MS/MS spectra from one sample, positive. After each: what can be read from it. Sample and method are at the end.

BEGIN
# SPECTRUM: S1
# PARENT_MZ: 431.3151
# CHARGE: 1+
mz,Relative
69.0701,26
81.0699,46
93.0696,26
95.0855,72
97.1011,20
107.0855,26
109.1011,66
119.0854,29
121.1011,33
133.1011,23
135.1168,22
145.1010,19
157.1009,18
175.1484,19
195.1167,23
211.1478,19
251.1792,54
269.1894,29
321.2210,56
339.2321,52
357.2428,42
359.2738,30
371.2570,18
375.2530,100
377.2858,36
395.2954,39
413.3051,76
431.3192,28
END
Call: Ion formula C27H43O4+; adduct and structure open. Confidence 0.99. RT 4.5 min.
Fragment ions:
  431.3192 precursor
  413.3051 C27H41O3+ (H2O lost)
  395.2954 C27H39O2+ (2 H2O lost)
  375.2530 C23H35O4+ (C4H8 lost)
  371.2570 C24H35O3+ (C3H8O lost)
  359.2738 C27H35+ (H8O4 lost)
  357.2428 C23H33O3+ (C4H10O lost)
  269.1894 C19H25O+ (C8H18O3 lost)
  211.1478 C16H19+
  195.1167 C15H15+
  175.1484 C13H19+
  157.1009 C12H13+
  145.1010 C11H13+
  135.1168 C10H15+
  133.1011 C10H13+
  121.1011 C9H13+
  119.0854 C9H11+
  109.1011 C8H13+
  107.0855 C8H11+
  97.1011 C7H13+
  95.0855 C7H11+
  93.0696 C7H9+
  81.0699 C6H9+
  69.0701 C5H9+

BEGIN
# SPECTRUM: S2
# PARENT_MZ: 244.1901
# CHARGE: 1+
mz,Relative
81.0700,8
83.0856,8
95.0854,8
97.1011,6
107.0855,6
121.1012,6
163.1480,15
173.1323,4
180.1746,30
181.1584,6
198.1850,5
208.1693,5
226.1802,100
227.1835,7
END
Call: Ion C13H26NO3+, likely [M+H]+ of C13H25NO3; structure open. Confidence 0.99. RT 4.4 min.
Ranked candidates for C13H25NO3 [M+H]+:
  13-amino-13-oxotridecanoic acid, NC(=O)CCCCCCCCCCCC(=O)O (in silico) 0.21
  none of these 0.79
Fragment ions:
  226.1802 C13H24NO2+ (H2O lost)
  208.1693 C13H22NO+ (2 H2O lost)
  198.1850 C12H24NO+ (CH2O2 lost)
  181.1584 C12H21O+ (CH5NO2 lost)
  180.1746 C12H22N+ (CH2O2 + H2O lost)
  173.1323 C13H17+ (H9NO3 lost)
  163.1480 C12H19+ (CH7NO3 lost)
  121.1012 C9H13+ (C4H13NO3 lost)
  107.0855 C8H11+ (C5H15NO3 lost)
  97.1011 C7H13+ (C6H13NO3 lost)
  95.0854 C7H11+ (C6H15NO3 lost)
  83.0856 C6H11+ (C7H15NO3 lost)
  81.0700 C6H9+ (C7H17NO3 lost)

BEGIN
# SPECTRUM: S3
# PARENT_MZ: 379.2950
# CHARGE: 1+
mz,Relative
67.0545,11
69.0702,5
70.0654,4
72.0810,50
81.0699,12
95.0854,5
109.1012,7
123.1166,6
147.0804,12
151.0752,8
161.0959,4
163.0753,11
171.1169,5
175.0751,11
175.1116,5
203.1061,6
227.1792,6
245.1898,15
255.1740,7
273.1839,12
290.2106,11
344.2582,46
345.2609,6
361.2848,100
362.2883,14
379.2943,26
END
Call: Ion formula C22H39N2O3+; adduct and structure open. Confidence 1.00. RT 4.5 min.
Fragment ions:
  379.2943 precursor
  361.2848 C22H37N2O2+ (H2O lost)
  344.2582 C22H34NO2+ (H2O + NH3 lost)
  290.2106 C18H28NO2+ (C4H11NO lost)
  245.1898 C17H25O+ (C5H14N2O2 lost)
  203.1061 C13H15O2+ (C9H24N2O lost)
  175.1116 C12H15O+
  175.0751 C11H11O2+
  171.1169 C13H15+
  163.0753 C10H11O2+
  161.0959 C11H13O+
  151.0752 C9H11O2+
  147.0804 C10H11O+
  123.1166 C9H15+
  109.1012 C8H13+
  95.0854 C7H11+
  81.0699 C6H9+
  72.0810 C4H10N+
  70.0654 C4H8N+
  69.0702 C5H9+
  67.0545 C5H7+

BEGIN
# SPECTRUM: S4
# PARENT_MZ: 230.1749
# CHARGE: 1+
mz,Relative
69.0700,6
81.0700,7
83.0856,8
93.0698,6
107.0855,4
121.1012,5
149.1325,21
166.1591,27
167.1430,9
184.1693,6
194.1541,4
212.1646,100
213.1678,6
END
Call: Ion C12H24NO3+, likely [M+H]+ of C12H23NO3; structure open. Confidence 0.98. RT 4.0 min.
Ranked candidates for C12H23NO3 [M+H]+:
  12-amino-12-oxododecanoic acid, NC(=O)CCCCCCCCCCC(=O)O (in silico) 0.21
  none of these 0.79
Fragment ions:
  212.1646 C12H22NO2+ (H2O lost)
  194.1541 C12H20NO+ (2 H2O lost)
  184.1693 C11H22NO+ (CH2O2 lost)
  167.1430 C11H19O+ (CH5NO2 lost)
  166.1591 C11H20N+ (CH2O2 + H2O lost)
  149.1325 C11H17+ (CH7NO3 lost)
  121.1012 C9H13+ (C3H11NO3 lost)
  107.0855 C8H11+ (C4H13NO3 lost)
  93.0698 C7H9+ (C5H15NO3 lost)
  83.0856 C6H11+ (C6H13NO3 lost)
  81.0700 C6H9+ (C6H15NO3 lost)
  69.0700 C5H9+ (C7H15NO3 lost)

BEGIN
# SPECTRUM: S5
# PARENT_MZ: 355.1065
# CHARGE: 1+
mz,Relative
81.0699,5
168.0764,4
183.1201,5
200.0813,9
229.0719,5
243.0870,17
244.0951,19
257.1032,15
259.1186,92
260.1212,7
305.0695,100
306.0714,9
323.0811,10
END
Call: Ion C14H19N4O5S+, likely [M+H]+ of C14H18N4O5S; structure open. Confidence 0.96. RT 4.1 min.
Fragment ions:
  323.0811 C13H15N4O4S+ (CH4O lost)
  305.0695 C13H13N4O3S+ (CH6O2 lost)
  259.1186 C13H15N4O2+ (CH4O3S lost)
  257.1032 C13H13N4O2+ (CH6O3S lost)
  244.0951 C12H12N4O2+•
  243.0870 C12H11N4O2+ (C2H8O3S lost)
  229.0719 C11H9N4O2+ (C3H10O3S lost)
  200.0813 C11H10N3O+ (C3H9NO4S lost)
  183.1201 C11H19S+ (C3N4O5 lost)
  168.0764 C7H10N3O2+ (C7H9NO3S lost)
  81.0699 C6H9+

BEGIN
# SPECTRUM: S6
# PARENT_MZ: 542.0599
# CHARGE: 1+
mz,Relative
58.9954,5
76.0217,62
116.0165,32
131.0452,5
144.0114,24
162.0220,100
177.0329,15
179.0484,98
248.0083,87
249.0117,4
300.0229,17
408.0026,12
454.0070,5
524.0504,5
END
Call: Unassigned. RT 4.0 min.

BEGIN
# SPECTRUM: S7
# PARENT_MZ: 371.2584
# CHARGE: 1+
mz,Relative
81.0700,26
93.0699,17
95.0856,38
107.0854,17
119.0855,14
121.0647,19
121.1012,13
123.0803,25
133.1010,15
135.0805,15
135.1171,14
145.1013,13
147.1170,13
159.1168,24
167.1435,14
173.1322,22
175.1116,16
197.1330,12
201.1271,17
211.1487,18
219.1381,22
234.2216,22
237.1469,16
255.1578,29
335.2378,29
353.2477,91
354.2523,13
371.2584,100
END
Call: Ion formula C24H35O3+; adduct and structure open. Class: Steroids and steroid derivatives. Confidence 0.97. RT 4.2 min.
Fragment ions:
  371.2584 precursor
  353.2477 C24H33O2+ (H2O lost)
  335.2378 C24H31O+ (2 H2O lost)
  219.1381 C14H19O2+ (C10H16O lost)
  211.1487 C16H19+ (C8H16O3 lost)
  201.1271 C14H17O+ (C10H18O2 lost)
  197.1330 C15H17+ (C9H18O3 lost)
  175.1116 C12H15O+ (C12H20O2 lost)
  173.1322 C13H17+ (C11H18O3 lost)
  167.1435 C11H19O+
  159.1168 C12H15+
  147.1170 C11H15+
  145.1013 C11H13+
  135.1171 C10H15+
  135.0805 C9H11O+
  133.1010 C10H13+
  123.0803 C8H11O+
  121.1012 C9H13+
  121.0647 C8H9O+
  119.0855 C9H11+
  107.0854 C8H11+
  95.0856 C7H11+
  93.0699 C7H9+
  81.0700 C6H9+

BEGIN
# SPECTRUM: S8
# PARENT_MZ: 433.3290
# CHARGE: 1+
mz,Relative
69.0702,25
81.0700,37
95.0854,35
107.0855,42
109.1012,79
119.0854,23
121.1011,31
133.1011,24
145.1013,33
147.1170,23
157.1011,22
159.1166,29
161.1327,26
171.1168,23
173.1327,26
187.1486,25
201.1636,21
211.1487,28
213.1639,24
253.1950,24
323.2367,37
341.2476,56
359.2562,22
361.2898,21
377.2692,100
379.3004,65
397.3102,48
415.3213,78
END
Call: Ion formula C27H45O4+; adduct and structure open. Class: Steroids and steroid derivatives. Confidence 1.00. RT 4.4 min.
Fragment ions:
  415.3213 C27H43O3+ (H2O lost)
  397.3102 C27H41O2+ (2 H2O lost)
  379.3004 C27H39O+ (3 H2O lost)
  377.2692 C23H37O4+ (C4H8 lost)
  361.2898 C27H37+ (H8O4 lost)
  213.1639 C16H21+
  211.1487 C16H19+
  201.1636 C15H21+
  187.1486 C14H19+
  173.1327 C13H17+
  171.1168 C13H15+
  161.1327 C12H17+
  159.1166 C12H15+
  157.1011 C12H13+
  147.1170 C11H15+
  145.1013 C11H13+
  133.1011 C10H13+
  121.1011 C9H13+
  119.0854 C9H11+
  109.1012 C8H13+
  107.0855 C8H11+
  95.0854 C7H11+
  81.0700 C6H9+
  69.0702 C5H9+

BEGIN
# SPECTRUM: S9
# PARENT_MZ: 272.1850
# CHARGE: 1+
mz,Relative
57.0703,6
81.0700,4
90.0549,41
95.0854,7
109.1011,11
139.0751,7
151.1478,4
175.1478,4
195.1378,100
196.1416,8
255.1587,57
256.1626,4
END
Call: Ion formula C14H26NO4+; adduct and structure open. Confidence 1.00. RT 4.7 min.
Fragment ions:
  255.1587 C14H23O4+ (NH3 lost)
  195.1378 C12H19O2+ (C2H7NO2 lost)
  175.1478 C13H19+ (CH7NO4 lost)
  151.1478 C11H19+ (C3H7NO4 lost)
  139.0751 C8H11O2+ (C6H15NO2 lost)
  109.1011 C8H13+ (C6H13NO4 lost)
  95.0854 C7H11+ (C7H15NO4 lost)
  81.0700 C6H9+ (C8H17NO4 lost)
  57.0703 C4H9+

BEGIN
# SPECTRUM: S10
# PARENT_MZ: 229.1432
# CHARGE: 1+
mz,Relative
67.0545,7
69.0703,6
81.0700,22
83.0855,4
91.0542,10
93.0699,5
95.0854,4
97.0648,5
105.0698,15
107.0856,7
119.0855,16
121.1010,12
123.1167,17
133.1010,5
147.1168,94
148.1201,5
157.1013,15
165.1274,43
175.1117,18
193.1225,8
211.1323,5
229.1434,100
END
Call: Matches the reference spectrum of FA 12:2;O2: C12H20O4, ion [M+H]+. RT 4.1 min.
Fragment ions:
  229.1434 precursor
  193.1225 C12H17O2+ (2 H2O lost)
  175.1117 C12H15O+ (3 H2O lost)
  165.1274 C11H17O+ (CH2O2 + H2O lost)
  157.1013 C12H13+ (H8O4 lost)
  147.1168 C11H15+ (CH6O4 lost)
  133.1010 C10H13+ (C2H8O4 lost)
  123.1167 C9H15+ (C3H6O4 lost)
  121.1010 C9H13+ (C3H8O4 lost)
  119.0855 C9H11+ (C3H10O4 lost)
  107.0856 C8H11+ (C4H10O4 lost)
  105.0698 C8H9+ (C4H12O4 lost)
  97.0648 C6H9O+ (C6H12O3 lost)
  95.0854 C7H11+ (C5H10O4 lost)
  93.0699 C7H9+ (C5H12O4 lost)
  91.0542 C7H7+ (C5H14O4 lost)
  83.0855 C6H11+ (C6H10O4 lost)
  81.0700 C6H9+ (C6H12O4 lost)
  69.0703 C5H9+ (C7H12O4 lost)
  67.0545 C5H7+ (C7H14O4 lost)

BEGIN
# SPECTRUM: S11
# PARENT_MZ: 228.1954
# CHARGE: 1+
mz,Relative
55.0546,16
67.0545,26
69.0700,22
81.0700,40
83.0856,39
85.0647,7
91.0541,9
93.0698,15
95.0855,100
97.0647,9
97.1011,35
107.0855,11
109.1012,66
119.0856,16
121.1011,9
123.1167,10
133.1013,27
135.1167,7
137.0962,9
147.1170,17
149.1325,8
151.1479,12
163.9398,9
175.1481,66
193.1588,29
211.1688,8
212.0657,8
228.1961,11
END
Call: Ion formula C13H26NO2+; adduct and structure open. Confidence 1.00. RT 4.7 min.
Fragment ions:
  228.1961 precursor
  211.1688 C13H23O2+ (NH3 lost)
  193.1588 C13H21O+ (H2O + NH3 lost)
  175.1481 C13H19+ (2 H2O + NH3 lost)
  151.1479 C11H19+ (C2H7NO2 lost)
  149.1325 C11H17+ (C2H9NO2 lost)
  147.1170 C11H15+ (C2H11NO2 lost)
  135.1167 C10H15+ (C3H11NO2 lost)
  133.1013 C10H13+ (C3H13NO2 lost)
  123.1167 C9H15+ (C4H11NO2 lost)
  121.1011 C9H13+ (C4H13NO2 lost)
  119.0856 C9H11+ (C4H15NO2 lost)
  109.1012 C8H13+ (C5H13NO2 lost)
  107.0855 C8H11+ (C5H15NO2 lost)
  97.1011 C7H13+ (C6H13NO2 lost)
  97.0647 C6H9O+ (C7H17NO lost)
  95.0855 C7H11+ (C6H15NO2 lost)
  93.0698 C7H9+ (C6H17NO2 lost)
  91.0541 C7H7+ (C6H19NO2 lost)
  85.0647 C5H9O+ (C8H17NO lost)
  83.0856 C6H11+ (C7H15NO2 lost)
  81.0700 C6H9+ (C7H17NO2 lost)
  69.0700 C5H9+ (C8H17NO2 lost)
  67.0545 C5H7+ (C8H19NO2 lost)
  55.0546 C4H7+ (C9H19NO2 lost)

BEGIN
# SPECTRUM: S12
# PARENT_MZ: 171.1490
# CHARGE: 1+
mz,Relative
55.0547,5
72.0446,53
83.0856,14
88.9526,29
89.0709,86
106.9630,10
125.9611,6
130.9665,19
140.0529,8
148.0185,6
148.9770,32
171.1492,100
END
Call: Ion formula C9H19N2O+; adduct and structure open. Confidence 0.96. RT 4.3 min.
Ranked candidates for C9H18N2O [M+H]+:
  3-Cyclohexyl-1,1-dimethylurea, CN(C)C(=O)NC1CCCCC1 0.37
  none of these 0.63
Fragment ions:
  171.1492 precursor
  89.0709 C3H9N2O+ (C6H10 lost)
  83.0856 C6H11+ (C3H8N2O lost)
  72.0446 C3H6NO+ (C6H13N lost)
  55.0547 C4H7+ (C5H12N2O lost)

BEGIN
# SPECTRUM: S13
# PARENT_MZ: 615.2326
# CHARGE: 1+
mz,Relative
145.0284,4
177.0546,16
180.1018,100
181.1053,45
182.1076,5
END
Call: Unknown. RT 4.4 min.

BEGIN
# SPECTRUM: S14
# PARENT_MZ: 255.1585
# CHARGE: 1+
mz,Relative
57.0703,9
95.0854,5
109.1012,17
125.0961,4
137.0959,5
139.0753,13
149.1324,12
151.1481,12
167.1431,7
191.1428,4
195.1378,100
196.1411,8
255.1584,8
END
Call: Ion C14H23O4+, likely [M+H]+ of C14H22O4; structure open. Confidence 0.91. RT 4.7 min.
Fragment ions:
  255.1584 precursor
  195.1378 C12H19O2+ (C2H4O2 lost)
  191.1428 C13H19O+ (CH2O2 + H2O lost)
  167.1431 C11H19O+ (C3H4O3 lost)
  151.1481 C11H19+ (C3H4O4 lost)
  149.1324 C11H17+ (C3H6O4 lost)
  139.0753 C8H11O2+ (C6H12O2 lost)
  137.0959 C9H13O+ (C5H10O3 lost)
  125.0961 C8H13O+ (C6H10O3 lost)
  109.1012 C8H13+ (C6H10O4 lost)
  95.0854 C7H11+ (C7H12O4 lost)
  57.0703 C4H9+ (C10H14O4 lost)

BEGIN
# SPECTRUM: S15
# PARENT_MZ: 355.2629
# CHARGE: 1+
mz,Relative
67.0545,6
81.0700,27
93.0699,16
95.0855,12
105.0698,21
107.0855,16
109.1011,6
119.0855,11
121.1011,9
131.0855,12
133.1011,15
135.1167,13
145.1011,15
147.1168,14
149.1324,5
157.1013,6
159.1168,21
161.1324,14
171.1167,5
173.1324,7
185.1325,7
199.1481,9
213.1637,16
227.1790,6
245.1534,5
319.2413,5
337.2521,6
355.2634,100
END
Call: Ion formula C24H35O2+; adduct and structure open. Confidence 1.00. RT 4.4 min.
Fragment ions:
  355.2634 precursor
  337.2521 C24H33O+ (H2O lost)
  319.2413 C24H31+ (2 H2O lost)
  245.1534 C16H21O2+ (C8H14 lost)
  227.1790 C17H23+ (C7H12O2 lost)
  213.1637 C16H21+ (C8H14O2 lost)
  199.1481 C15H19+ (C9H16O2 lost)
  185.1325 C14H17+ (C10H18O2 lost)
  173.1324 C13H17+ (C11H18O2 lost)
  171.1167 C13H15+ (C11H20O2 lost)
  161.1324 C12H17+ (C12H18O2 lost)
  159.1168 C12H15+ (C12H20O2 lost)
  157.1013 C12H13+ (C12H22O2 lost)
  149.1324 C11H17+
  147.1168 C11H15+
  145.1011 C11H13+
  135.1167 C10H15+
  133.1011 C10H13+
  131.0855 C10H11+
  121.1011 C9H13+
  119.0855 C9H11+
  109.1011 C8H13+
  107.0855 C8H11+
  105.0698 C8H9+
  95.0855 C7H11+
  93.0699 C7H9+
  81.0700 C6H9+
  67.0545 C5H7+

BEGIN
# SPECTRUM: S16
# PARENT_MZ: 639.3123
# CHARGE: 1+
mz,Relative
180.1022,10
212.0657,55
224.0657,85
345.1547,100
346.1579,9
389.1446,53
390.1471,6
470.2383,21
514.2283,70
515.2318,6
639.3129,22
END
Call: Unknown. RT 3.9 min.

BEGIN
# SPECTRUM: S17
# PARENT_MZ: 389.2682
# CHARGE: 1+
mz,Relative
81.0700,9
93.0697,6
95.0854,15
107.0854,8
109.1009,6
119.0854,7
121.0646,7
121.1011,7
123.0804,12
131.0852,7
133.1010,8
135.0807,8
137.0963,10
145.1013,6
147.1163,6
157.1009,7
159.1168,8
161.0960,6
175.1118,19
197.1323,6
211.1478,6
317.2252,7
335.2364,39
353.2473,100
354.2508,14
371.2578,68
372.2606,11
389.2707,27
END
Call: Ion formula C24H37O4+; adduct and structure open. Class: Steroids and steroid derivatives. Confidence 1.00. RT 4.5 min.
Fragment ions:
  389.2707 precursor
  371.2578 C24H35O3+ (H2O lost)
  353.2473 C24H33O2+ (2 H2O lost)
  335.2364 C24H31O+ (3 H2O lost)
  317.2252 C24H29+ (H8O4 lost)
  211.1478 C16H19+ (C8H18O4 lost)
  197.1323 C15H17+ (C9H20O4 lost)
  175.1118 C12H15O+
  161.0960 C11H13O+
  159.1168 C12H15+
  157.1009 C12H13+
  147.1163 C11H15+
  145.1013 C11H13+
  137.0963 C9H13O+
  135.0807 C9H11O+
  133.1010 C10H13+
  131.0852 C10H11+
  123.0804 C8H11O+
  121.1011 C9H13+
  121.0646 C8H9O+
  119.0854 C9H11+
  109.1009 C8H13+
  107.0854 C8H11+
  95.0854 C7H11+
  93.0697 C7H9+
  81.0700 C6H9+

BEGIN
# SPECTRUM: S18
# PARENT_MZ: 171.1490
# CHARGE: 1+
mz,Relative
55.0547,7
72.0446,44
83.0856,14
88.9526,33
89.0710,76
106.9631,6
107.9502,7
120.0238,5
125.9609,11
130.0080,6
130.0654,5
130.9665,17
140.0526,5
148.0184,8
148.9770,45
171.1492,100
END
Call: Ion formula C9H19N2O+; adduct and structure open. Confidence 0.96. RT 3.7 min.
Ranked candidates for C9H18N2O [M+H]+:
  3-Cyclohexyl-1,1-dimethylurea, CN(C)C(=O)NC1CCCCC1 0.37
  none of these 0.63
Fragment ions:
  171.1492 precursor
  89.0710 C3H9N2O+ (C6H10 lost)
  83.0856 C6H11+ (C3H8N2O lost)
  72.0446 C3H6NO+ (C6H13N lost)
  55.0547 C4H7+ (C5H12N2O lost)

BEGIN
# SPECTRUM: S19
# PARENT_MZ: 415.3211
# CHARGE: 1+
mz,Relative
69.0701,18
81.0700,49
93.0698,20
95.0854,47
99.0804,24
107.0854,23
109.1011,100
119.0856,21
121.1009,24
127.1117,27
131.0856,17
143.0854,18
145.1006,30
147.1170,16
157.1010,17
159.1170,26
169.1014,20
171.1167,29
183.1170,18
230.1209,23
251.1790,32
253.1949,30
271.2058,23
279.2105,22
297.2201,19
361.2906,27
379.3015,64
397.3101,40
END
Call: Ion formula C27H43O3+; adduct and structure open. Class: Steroids and steroid derivatives. Confidence 1.00. RT 4.8 min.
Fragment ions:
  397.3101 C27H41O2+ (H2O lost)
  361.2906 C27H37+ (3 H2O lost)
  297.2201 C21H29O+ (C6H14O2 lost)
  271.2058 C19H27O+ (C8H16O2 lost)
  253.1949 C19H25+ (C8H18O3 lost)
  183.1170 C14H15+
  171.1167 C13H15+
  169.1014 C13H13+
  159.1170 C12H15+
  157.1010 C12H13+
  147.1170 C11H15+
  145.1006 C11H13+
  143.0854 C11H11+
  131.0856 C10H11+
  127.1117 C8H15O+
  121.1009 C9H13+
  119.0856 C9H11+
  109.1011 C8H13+
  107.0854 C8H11+
  99.0804 C6H11O+
  95.0854 C7H11+
  93.0698 C7H9+
  81.0700 C6H9+
  69.0701 C5H9+

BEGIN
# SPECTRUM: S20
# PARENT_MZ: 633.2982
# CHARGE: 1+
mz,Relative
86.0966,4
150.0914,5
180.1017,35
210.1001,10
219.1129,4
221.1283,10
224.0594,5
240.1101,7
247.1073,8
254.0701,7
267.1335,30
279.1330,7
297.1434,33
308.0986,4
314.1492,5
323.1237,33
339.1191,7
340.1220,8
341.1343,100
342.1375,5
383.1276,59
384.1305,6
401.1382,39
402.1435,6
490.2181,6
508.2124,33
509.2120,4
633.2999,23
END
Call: No annotation. RT 3.9 min.

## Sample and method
Sample origin: Homo sapiens
Acquired on: Q Exactive
Preparation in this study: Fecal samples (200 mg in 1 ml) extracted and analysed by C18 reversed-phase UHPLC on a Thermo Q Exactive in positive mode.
Material: stool
Treatment: stored dry (no buffer)
Method: C18 RP UHPLC positive, Q Exactive
Data set: Neurogerm Core buffer-stored samples.
MassIVE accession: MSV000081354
